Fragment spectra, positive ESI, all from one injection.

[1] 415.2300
# TOP, over 60%
97.1012 [C7H13+]; 125.0961 [C8H13O+]; 189.1121 [C9H17O4+]
# HIGH, 25 to 60%
83.0857 [C6H11+]; 227.1279 [C12H19O4+]; 415.2337 [C21H35O8+ precursor]
# MID, 5 to 25%
55.0547 [C4H7+]; 67.0546 [C5H7+]; 69.0339 [C4H5O+]; 79.0544 [C6H7+]; 81.0700 [C6H9+]; 93.0700 [C7H9+]; 107.0855 [C8H11+]; 135.0804 [C9H11O+]; 153.0911 [C9H13O2+]; 171.1017 [C9H15O3+]; 397.2228 [C21H33O7+]
# LOW, up to 5%
69.0701 [C5H9+]; 111.0805; 126.0996; 143.1068 [C8H15O2+]
Call: Composition C21H35O8+; not identified further. (p = 0.94). Retention time: 5.6 min.

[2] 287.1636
# TOP, over 60%
159.0806 [C11H11O+]
# HIGH, 25 to 60%
287.1637 [C18H23O3+ precursor]
# MID, 5 to 25%
85.0649 [C5H9O+]; 145.1011 [C11H13+]; 160.0838; 171.0804 [C12H11O+]; 185.0961 [C13H13O+]; 231.1380 [C15H19O2+]; 241.1586 [C17H21O+]; 241.1950
# LOW, up to 5%
95.0855; 119.0854; 131.0854; 143.0856; 185.1321; 199.1481; 269.1898
Call: C18H23O3+; most likely C18H22O3 as [M+H]+. No structure assigned. Class: Prenol lipids. (p = 0.93). Retention time: 5.4 min.
Ranked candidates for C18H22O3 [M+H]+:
  Cc1ccc2c(c1)C(=O)CC1C(C)(C(=O)O)CCCC21C 0.31
  Cc1ccc2c(c1)C1(C)CCCC(C)(C(=O)O)C1CC2=O (in silico) 0.04
  C=C1CC2C(C)(C(=O)O)CCCC2(C)c2cc(O)ccc21 0.04
  not listed 0.61

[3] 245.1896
# TOP, over 60%
245.1897 [C17H25O+ precursor]
# HIGH, 25 to 60%
95.0856 [C7H11+]; 97.1013 [C7H13+]; 107.0856 [C8H11+]; 121.1012 [C9H13+]; 125.0962 [C8H13O+]; 133.1011 [C10H13+]; 189.0912; 189.1122; 199.1484 [C15H19+]; 227.1801 [C17H23+]
# MID, 5 to 25%
81.0701 [C6H9+]; 83.0859 [C6H11+]; 93.0699 [C7H9+]; 131.0854 [C10H11+]; 143.0859 [C11H11+]; 145.1013 [C11H13+]; 157.1014 [C12H13+]; 159.1167 [C12H15+]; 171.1160 [C13H15+]; 185.1330 [C14H17+]; 203.1064
Call: Composition C17H25O+; not identified further. (p = 1.00). Retention time: 5.6 min.

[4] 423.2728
# TOP, over 60%
67.0546 [C5H7+]; 109.1012 [C8H13+]
# HIGH, 25 to 60%
81.0701 [C6H9+]; 93.0699 [C7H9+]; 95.0855 [C7H11+]; 107.0855 [C8H11+]
# MID, 5 to 25%
69.0699 [C5H9+]; 79.0543 [C6H7+]; 83.0855 [C6H11+]; 91.0541 [C7H7+]; 97.0644 [C6H9O+]; 111.0802 [C7H11O+]; 119.0853 [C9H11+]; 121.1014 [C9H13+]; 131.0851 [C10H11+]; 135.1165 [C10H15+]; 137.0965 [C9H13O+]; 149.0958 [C10H13O+]; 149.1326 [C11H17+]; 159.1159 [C12H15+]; 173.1172 [C9H17O3+]; 195.1380 [C12H19O2+]
Call: Composition C24H39O6+; not identified further. Class: Fatty Acyls. (p = 0.98). Retention time: 5.6 min.

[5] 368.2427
# TOP, over 60%
95.0855 [C7H11+]; 173.1322 [C13H17+]; 199.1481 [C15H19+]; 217.1588 [C15H21O+]; 269.1896 [C19H25O+]; 287.2001 [C19H27O2+]
# HIGH, 25 to 60%
67.0546 [C5H7+]; 71.0494 [C4H7O+]; 109.1012 [C8H13+]; 143.0855 [C11H11+]; 171.1166 [C13H15+]; 197.1327 [C15H17+]; 257.1896 [C18H25O+]; 259.2048 [C18H27O+]
# MID, 5 to 25%
157.1012 [C12H13+]; 159.1168 [C12H15+]; 183.1169 [C14H15+]; 185.1321 [C14H17+]; 201.1272 [C14H17O+]; 227.1436; 241.1945 [C18H25+]; 245.1541
Call: Composition C20H34NO5+; not identified further. (p = 1.00). Retention time: 5.1 min.

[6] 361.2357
# TOP, over 60%
361.2358 [C22H33O4+ precursor]
# MID, 5 to 25%
69.0703 [C5H9+]; 71.0494 [C4H7O+]; 81.0701 [C6H9+]; 91.0544 [C7H7+]; 93.0700 [C7H9+]; 95.0855 [C7H11+]; 99.0443 [C5H7O2+]; 99.0807 [C6H11O+]; 107.0854 [C8H11+]; 109.0648 [C7H9O+]; 109.1013 [C8H13+]; 119.0855 [C9H11+]; 121.0647 [C8H9O+]; 121.1011 [C9H13+]; 125.0959 [C8H13O+]; 126.9802; 133.1012 [C10H13+]; 135.0805 [C9H11O+]; 167.0701 [C9H11O3+]; 315.2313 [C21H31O2+]; 343.2250
Call: Best ion formula, uncertain: C22H33O4+. (p = 0.80). Retention time: 5.2 min.

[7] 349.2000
# TOP, over 60%
349.1989 [C20H29O5+ precursor]
# HIGH, 25 to 60%
257.1904 [C18H25O+]
# MID, 5 to 25%
95.0854 [C7H11+]; 107.0855 [C8H11+]; 109.1014 [C8H13+]; 121.1012 [C9H13+]; 165.0912 [C10H13O2+]; 171.1169 [C13H15+]; 285.1852 [C19H25O2+]; 303.1961 [C19H27O3+]; 309.1816; 331.1897 [C20H27O4+]
# LOW, up to 5%
69.0700 [C5H9+]; 93.0695 [C7H9+]; 99.0806 [C6H11O+]; 131.0857 [C10H11+]; 145.1010 [C11H13+]; 147.1165 [C11H15+]; 159.1169 [C12H15+]; 161.1317 [C12H17+]; 239.1797 [C18H23+]; 331.2250
Call: Composition C20H29O5+; not identified further. (p = 1.00). Retention time: 5.5 min.

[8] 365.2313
# TOP, over 60%
365.2323 [C21H33O5+ precursor]
# HIGH, 25 to 60%
107.0857 [C8H11+]; 273.1849 [C18H25O2+]
# MID, 5 to 25%
69.0706 [C5H9+]; 81.0701 [C6H9+]; 83.0857 [C6H11+]; 91.0539 [C7H7+]; 93.0704 [C7H9+]; 95.0496 [C6H7O+]; 95.0860 [C7H11+]; 105.0700 [C8H9+]; 109.1014 [C8H13+]; 121.1011 [C9H13+]; 125.0960 [C8H13O+]; 133.1018 [C10H13+]; 137.0959 [C9H13O+]; 147.1174 [C11H15+]; 159.1177 [C12H15+]; 163.1114 [C11H15O+]; 181.2036; 285.1872; 329.1720
Call: Composition C21H33O5+; not identified further. (p = 0.98). Retention time: 5.2 min.

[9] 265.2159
# TOP, over 60%
67.0546 [C5H7+]; 81.0700 [C6H9+]; 95.0855 [C7H11+]; 265.2165 [C17H29O2+ precursor]
# HIGH, 25 to 60%
109.1013 [C8H13+]; 123.1167 [C9H15+]
# MID, 5 to 25%
57.0703 [C4H9+]; 69.0703 [C5H9+]; 71.0858 [C5H11+]; 79.0546 [C6H7+]; 83.0857 [C6H11+]; 93.0700 [C7H9+]; 99.0805 [C6H11O+]; 105.0700 [C8H9+]; 107.0854 [C8H11+]; 121.1011 [C9H13+]; 131.0858 [C10H11+]; 135.1171 [C10H15+]; 149.1324 [C11H17+]; 151.1117 [C10H15O+]; 173.1323; 247.2053 [C17H27O+]
Call: Composition C17H29O2+; not identified further. (p = 1.00). Retention time: 5.3 min.

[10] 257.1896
# TOP, over 60%
257.1897 [C18H25O+ precursor]
# MID, 5 to 25%
91.0543 [C7H7+]; 95.0856 [C7H11+]; 105.0699 [C8H9+]; 131.0856 [C10H11+]; 145.1018 [C11H13+]; 155.0854 [C12H11+]; 159.1173 [C12H15+]; 169.1013 [C13H13+]; 171.1166 [C13H15+]; 173.1327 [C13H17+]; 183.1169 [C14H15+]; 197.1324 [C15H17+]; 199.1479 [C15H19+]; 211.1477 [C16H19+]; 229.1942 [C17H25+]; 239.1426; 239.1793 [C18H23+]
# LOW, up to 5%
105.0335 [C7H5O+]; 143.0857 [C11H11+]; 157.1014 [C12H13+]; 215.1797 [C16H23+]
Call: Composition C18H25O+; not identified further. (p = 1.00). Retention time: 5.3 min.

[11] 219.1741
# TOP, over 60%
121.1011 [C9H13+]
# HIGH, 25 to 60%
83.0492 [C5H7O+]
# MID, 5 to 25%
93.0698 [C7H9+]; 219.1741 [C15H23O+ precursor]
# LOW, up to 5%
55.0549; 119.0859; 122.1051; 145.1015; 159.1173 [C12H15+]; 173.1331 [C13H17+]; 201.1643 [C15H21+]
Call: Composition C15H23O+; not identified further. Class: Prenol lipids. (p = 1.00). Retention time: 5.3 min.
Ranked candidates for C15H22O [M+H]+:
  Curlone, C=C1C=CC(C(C)CC(=O)C=C(C)C)CC1 0.43
  not listed 0.57

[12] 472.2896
# TOP, over 60%
109.1012 [C8H13+]; 227.1277 [C12H19O4+]; 229.1434 [C12H21O4+]
# HIGH, 25 to 60%
67.0546 [C5H7+]; 135.1169 [C10H15+]; 163.1121 [C11H15O+]; 283.1531 [C15H23O5+]; 437.2541 [C24H37O7+]
# MID, 5 to 25%
55.0548 [C4H7+]; 81.0701 [C6H9+]; 83.0859 [C6H11+]; 93.0699 [C7H9+]; 95.0858 [C7H11+]; 107.0857 [C8H11+]; 119.0856 [C9H11+]; 121.1011 [C9H13+]; 145.1014 [C11H13+]; 147.1170 [C11H15+]; 155.1067 [C9H15O2+]; 173.1178 [C9H17O3+]; 181.1223 [C11H17O2+]; 438.2573
Call: C24H42NO8+; most likely C24H38O8 as [M+NH4]+. No structure assigned. (p = 0.91). Retention time: 5.4 min.

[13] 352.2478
# TOP, over 60%
271.2052 [C19H27O+]
# HIGH, 25 to 60%
149.0960 [C10H13O+]
# MID, 5 to 25%
81.0700 [C6H9+]; 93.0699 [C7H9+]; 95.0855 [C7H11+]; 107.0854 [C8H11+]; 109.1011 [C8H13+]; 121.1011 [C9H13+]; 123.1167 [C9H15+]; 133.1010 [C10H13+]; 147.1169 [C11H15+]; 151.1117 [C10H15O+]; 167.1065 [C10H15O2+]; 175.1116 [C12H15O+]; 189.1272 [C13H17O+]; 243.2102 [C18H27+]; 253.1948 [C19H25+]; 272.2085; 289.2157 [C19H29O2+]; 299.1999 [C20H27O2+]; 317.2105 [C20H29O3+]; 352.2513 [C20H34NO4+ precursor]
Call: C20H34NO4+; most likely C20H30O4 as [M+NH4]+. No structure assigned. (p = 0.99). Retention time: 5.2 min.

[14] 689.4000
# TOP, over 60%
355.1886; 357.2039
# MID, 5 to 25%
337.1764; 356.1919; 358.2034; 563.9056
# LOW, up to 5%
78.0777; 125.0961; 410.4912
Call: Unassigned. Retention time: 5.2 min.

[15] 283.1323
# TOP, over 60%
91.0542 [C7H7+]; 177.0909 [C11H13O2+]; 265.1222 [C18H17O2+]
# HIGH, 25 to 60%
95.0856 [C7H11+]; 107.0492 [C7H7O+]; 107.0856 [C8H11+]; 121.0649 [C8H9O+]; 161.0597 [C10H9O2+]; 192.0784 [C11H12O3+•]; 237.1633; 239.1063 [C16H15O2+]; 250.0986 [C17H14O2+•]; 283.1323 [C18H19O3+ precursor]
# MID, 5 to 25%
69.0701 [C5H9+]; 79.0545 [C6H7+]; 81.0700 [C6H9+]; 105.0699 [C8H9+]; 109.1013 [C8H13+]; 195.1172 [C15H15+]; 199.1118 [C14H15O+]; 213.1276 [C15H17O+]; 241.1223 [C16H17O2+]
Call: Composition C18H19O3+; not identified further. (p = 0.99). Retention time: 5.3 min.

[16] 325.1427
# TOP, over 60%
279.1375 [C19H19O2+]; 297.1479 [C19H21O3+]
# HIGH, 25 to 60%
325.1432 [C20H21O4+ precursor]
# MID, 5 to 25%
137.0959 [C9H13O+]; 251.1423 [C18H19O+]; 264.1134 [C18H16O2+•]; 280.1414; 281.1530 [C19H21O2+]; 298.1519
# LOW, up to 5%
93.0700; 95.0855 [C7H11+]; 107.0855; 109.1011; 174.1354; 251.1069 [C17H15O2+]; 289.1787; 307.1895
Call: Composition C20H21O4+; not identified further. (p = 1.00). Retention time: 5.2 min.

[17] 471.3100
# TOP, over 60%
299.1996 [C20H27O2+]
# HIGH, 25 to 60%
71.0858 [C5H11+]; 99.0804 [C6H11O+]; 109.1012 [C8H13+]; 145.1008 [C11H13+]; 147.1165 [C11H15+]; 157.1014 [C12H13+]; 173.1326 [C13H17+]; 193.1219 [C12H17O2+]; 199.1473 [C15H19+]; 211.1479 [C16H19+]; 253.1952 [C19H25+]; 407.2955 [C28H39O2+]; 425.3060 [C28H41O3+]
# MID, 5 to 25%
121.1013 [C9H13+]; 171.1172 [C13H15+]; 227.1280 [C12H19O4+]; 229.1434 [C12H21O4+]; 255.2101 [C19H27+]; 281.2266 [C21H29+]; 327.2322 [C22H31O2+]; 379.3004 [C27H39O+]
Call: Composition C29H43O5+; not identified further. (p = 0.99). Retention time: 5.4 min.

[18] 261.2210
# TOP, over 60%
261.2210 [C18H29O+ precursor]
# HIGH, 25 to 60%
81.0701 [C6H9+]; 95.0856 [C7H11+]; 145.1012 [C11H13+]; 243.2106 [C18H27+]
# MID, 5 to 25%
71.0858 [C5H11+]; 85.0648 [C5H9O+]; 93.0699 [C7H9+]; 107.0856 [C8H11+]; 109.1013 [C8H13+]; 119.0854 [C9H11+]; 121.1015 [C9H13+]; 131.0856 [C10H11+]; 133.1012 [C10H13+]; 135.1168 [C10H15+]; 147.1169 [C11H15+]; 159.1171 [C12H15+]; 173.1320 [C13H17+]; 203.1441; 215.1429; 215.1793 [C16H23+]; 221.1182
Call: Composition C18H29O+; not identified further. Class: Fatty Acyls. (p = 1.00). Retention time: 5.6 min.

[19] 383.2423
# TOP, over 60%
109.1012 [C8H13+]
# HIGH, 25 to 60%
67.0546 [C5H7+]
# MID, 5 to 25%
81.0701 [C6H9+]; 83.0856 [C6H11+]; 95.0855 [C7H11+]; 111.0803 [C7H11O+]; 119.0856 [C9H11+]; 137.0960 [C9H13O+]; 155.1067 [C9H15O2+]; 173.1173 [C9H17O3+]; 383.2442 [C21H35O6+ precursor]
# LOW, up to 5%
59.0496; 71.0494; 91.0541; 93.0698; 110.1045
Call: Level 4: C21H35O6+. Retention time: 5.4 min.

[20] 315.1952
# TOP, over 60%
315.1949 [C20H27O3+ precursor]
# HIGH, 25 to 60%
269.1897 [C19H25O+]; 287.2001
# MID, 5 to 25%
81.0700 [C6H9+]; 93.0700 [C7H9+]; 95.0855 [C7H11+]; 107.0856 [C8H11+]; 109.1013 [C8H13+]; 119.0854 [C9H11+]; 121.1012 [C9H13+]; 123.0804 [C8H11O+]; 147.0806 [C10H11O+]; 149.0961 [C10H13O+]; 161.0965 [C11H13O+]; 163.1118 [C11H15O+]; 187.1118 [C13H15O+]; 213.1279 [C15H17O+]; 227.1439 [C16H19O+]; 241.1949 [C18H25+]; 251.1793 [C19H23+]; 259.2053; 297.1843 [C20H25O2+]
Call: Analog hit: 7-hydroxy-1,4a-dimethyl-9-oxo-7-propan-2-yl-2,3,4,4b,5,6,10,10a-octahydrophenanthrene-1-carboxylic acid | CC(C)C1(O)C=C2C(=O)CC3C(C)(C(=O)O)CCCC3(C)C2CC1 | [M+H-H2O]+ | delta -2.0157 | -H2. Ion formula C20H27O3+. Treat the relationship as a lead only. Retention time: 5.4 min.

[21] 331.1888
# TOP, over 60%
331.1887 [C20H27O4+ precursor]
# HIGH, 25 to 60%
285.1848 [C19H25O2+]
# MID, 5 to 25%
161.0963 [C11H13O+]; 165.0911 [C10H13O2+]; 191.1067 [C12H15O2+]; 197.1328 [C15H17+]; 203.1065 [C13H15O2+]; 225.1280 [C16H17O+]; 239.1799 [C18H23+]; 243.1378 [C16H19O2+]; 267.1740 [C19H23O+]; 313.1801 [C20H25O3+]
# LOW, up to 5%
107.0859 [C8H11+]; 109.1013 [C8H13+]; 133.1011 [C10H13+]; 147.0806 [C10H11O+]; 163.0754 [C10H11O2+]; 171.1172 [C13H15+]; 257.1901 [C18H25O+]; 271.2060; 286.1880; 289.1433 [C17H21O4+]
Call: C20H27O4+; most likely C20H26O4 as [M+H]+. No structure assigned. (p = 0.85). Retention time: 5.6 min.
Ranked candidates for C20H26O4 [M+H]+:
  Carnosol, CC(C)c1cc2c(c(O)c1O)C13CCCC(C)(C)C1CC2OC3=O 0.46
  CC(C)C1=CC(=O)C2=C(CCC3C(C)(C(=O)O)CCCC23C)C1=O 0.05
  not listed 0.49

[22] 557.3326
# TOP, over 60%
97.1012 [C7H13+]; 125.0961 [C8H13O+]; 189.1122 [C9H17O4+]
# HIGH, 25 to 60%
83.0856 [C6H11+]; 227.1280 [C12H19O4+]; 369.2276 [C20H33O6+]
# MID, 5 to 25%
55.0548 [C4H7+]; 67.0546 [C5H7+]; 79.0545 [C6H7+]; 81.0700 [C6H9+]; 93.0701 [C7H9+]; 95.0855 [C7H11+]; 107.0857 [C8H11+]; 109.1014 [C8H13+]; 126.0992; 135.0805 [C9H11O+]; 143.1067 [C8H15O2+]; 153.0913 [C9H13O2+]; 171.1015 [C9H15O3+]; 539.3203 [C29H47O9+]; 557.3274 [C29H49O10+ precursor]
# LOW, up to 5%
111.0804 [C7H11O+]
Call: Composition C29H49O10+; not identified further. (p = 0.91). Retention time: 5.5 min.

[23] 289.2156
# TOP, over 60%
289.2156 [C19H29O2+ precursor]
# HIGH, 25 to 60%
95.0856 [C7H11+]; 99.0441 [C5H7O2+]; 105.0700 [C8H9+]; 109.1012 [C8H13+]; 133.1011 [C10H13+]; 159.1173 [C12H15+]; 173.1324 [C13H17+]; 243.1749 [C17H23O+]; 243.2107 [C18H27+]; 271.2054 [C19H27O+]
# MID, 5 to 25%
81.0701 [C6H9+]; 93.0700 [C7H9+]; 119.0858 [C9H11+]; 121.1009 [C9H13+]; 131.0852 [C10H11+]; 135.1165 [C10H15+]; 145.1013 [C11H13+]; 147.1167 [C11H15+]; 175.1483 [C13H19+]; 187.1480 [C14H19+]; 271.1696
Call: Composition C19H29O2+; not identified further. (p = 1.00). Retention time: 5.3 min.

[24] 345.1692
# TOP, over 60%
345.1693 [C20H25O5+ precursor]
# HIGH, 25 to 60%
217.0859 [C13H13O3+]
# MID, 5 to 25%
177.0545 [C10H9O3+]; 229.0855 [C14H13O3+]
# LOW, up to 5%
105.0698; 107.0854 [C8H11+]; 109.1013; 119.0854; 121.0287 [C7H5O2+]; 121.1013 [C9H13+]; 145.0647 [C10H9O+]; 175.1108; 187.1114 [C13H15O+]; 203.1068 [C13H15O2+]; 213.1273 [C15H17O+]; 217.0649; 218.0889; 243.1014 [C15H15O3+]; 257.1529 [C17H21O2+]; 267.1747 [C19H23O+]; 299.1641 [C19H23O3+]; 313.1067
Call: Composition C20H25O5+; not identified further. Class: Prenol lipids. (p = 1.00). Retention time: 5.6 min.

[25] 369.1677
# TOP, over 60%
369.1655 [C20H26NaO5+ precursor]
# HIGH, 25 to 60%
67.0545 [C5H7+]; 95.0855 [C7H11+]; 109.1011 [C8H13+]
# MID, 5 to 25%
57.0704 [C4H9+]; 69.0702 [C5H9+]; 81.0700 [C6H9+]; 83.0858 [C6H11+]; 93.0699 [C7H9+]; 107.0859 [C8H11+]; 119.0853 [C9H11+]; 121.1011 [C9H13+]; 123.1168 [C9H15+]; 125.0960 [C8H13O+]; 127.1118 [C8H15O+]; 135.0798 [C9H11O+]; 147.1167 [C11H15+]; 179.1433 [C12H19O+]; 277.2164; 287.1996; 295.2254; 327.1931
Call: Ion C20H26NaO5+; neutral C20H26O5, RDBE 8; structure open. Retention time: 5.3 min.

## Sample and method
MS platform: Q Exactive
Preparation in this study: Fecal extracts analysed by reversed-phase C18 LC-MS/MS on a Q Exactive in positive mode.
This injection: run type: medium control
Dataset: ONR Primary - Rat - fecal
Accession: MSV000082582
